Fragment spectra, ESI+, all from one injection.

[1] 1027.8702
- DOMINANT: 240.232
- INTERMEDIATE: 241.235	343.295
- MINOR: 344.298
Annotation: Unknown. Retention time: 4.3 min.

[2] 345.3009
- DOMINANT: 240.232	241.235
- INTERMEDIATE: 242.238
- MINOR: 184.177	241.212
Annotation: Not annotated. Retention time: 4.3 min.

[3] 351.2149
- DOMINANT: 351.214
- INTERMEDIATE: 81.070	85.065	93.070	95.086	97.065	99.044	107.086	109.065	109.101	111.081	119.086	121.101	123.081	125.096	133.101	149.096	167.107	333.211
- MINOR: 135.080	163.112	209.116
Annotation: Unassigned. Retention time: 4.2 min.

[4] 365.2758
- DOMINANT: 126.053 [C4H9NNaO2+]	262.214 [C15H29NNaO+ (C4H9NO2 lost)]	307.272 [C17H36N2NaO+ (C2H2O2 lost)]	365.277 [C19H38N2NaO3+ precursor]
- INTERMEDIATE: 240.232 [C15H30NO+ (C4H8NNaO2 lost)]	241.235	263.217	308.275
- MINOR: 127.056	321.288
Annotation: Lauramidopropyl betaine, CCCCCCCCCCCC(=O)NCCC[N+](C)(C)CC(=O)[O-] or a close isomer (C19H38N2O3, [M+Na]+). (p = 0.93). Retention time: 4.3 min.
Structure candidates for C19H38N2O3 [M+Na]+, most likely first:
- Lauramidopropyl betaine, CCCCCCCCCCCC(=O)NCCC[N+](C)(C)CC(=O)[O-] (0.93)
- not listed (0.07)

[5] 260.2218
- DOMINANT: 88.076 [C4H10NO+ (C10H20O2 lost)]	106.087 [C4H12NO2+ (C10H18O lost)]
- INTERMEDIATE: 199.169 [C12H23O2+ (C2H7NO lost)]	260.222 [C14H30NO3+ precursor]
- MINOR: 89.079	107.090	200.173	242.211
Annotation: Composition C14H30NO3+; not identified further. (p = 1.00). Retention time: 4.2 min.

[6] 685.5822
- DOMINANT: 240.232 [C15H30NO+]
- INTERMEDIATE: 241.235	343.295 [C19H39N2O3+]
- MINOR: 344.298
Annotation: Composition C38H77N4O6+; not identified further. (p = 0.97). Retention time: 4.3 min.
Structure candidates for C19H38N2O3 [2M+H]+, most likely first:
- Lauramidopropyl betaine, CCCCCCCCCCCC(=O)NCCC[N+](C)(C)CC(=O)[O-] (0.30)
- not listed (0.70)

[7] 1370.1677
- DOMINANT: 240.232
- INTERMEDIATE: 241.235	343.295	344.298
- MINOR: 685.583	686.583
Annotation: Unassigned. Retention time: 4.3 min.

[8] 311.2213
- DOMINANT: 93.070 [C7H9+]	95.086 [C7H11+]	99.081 [C6H11O+]	107.086 [C8H11+]	109.102 [C8H13+]	139.112 [C9H15O+ (C9H16O3 lost)]	155.107 [C9H15O2+ (C9H16O2 lost)]	275.200 [C18H27O2+ (2 H2O lost)]	293.210 [C18H29O3+ (H2O lost)]
- INTERMEDIATE: 81.071 [C6H9+]	119.086 [C9H11+ (C9H20O4 lost)]	121.101 [C9H13+ (C9H18O4 lost)]	123.081 [C8H11O+ (C10H20O3 lost)]	125.096 [C8H13O+ (C10H18O3 lost)]	133.101 [C10H13+ (C8H18O4 lost)]	137.096 [C9H13O+ (C9H18O3 lost)]	151.112 [C10H15O+ (C8H16O3 lost)]	163.112 [C11H15O+ (C7H16O3 lost)]	177.127 [C12H17O+ (C6H14O3 lost)]	179.107 [C11H15O2+ (C7H16O2 lost)]	294.214	311.226 [C18H31O4+ precursor]
Annotation: Composition C18H31O4+; not identified further. (p = 1.00). Retention time: 4.2 min.

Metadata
Listed for the study as a whole: Homo sapiens, environmental samples
MS platform: Orbitrap (Q-Exactive)
Preparation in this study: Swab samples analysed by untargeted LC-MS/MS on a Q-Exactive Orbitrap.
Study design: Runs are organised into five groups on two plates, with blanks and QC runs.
Sample metadata: material: swab
Repository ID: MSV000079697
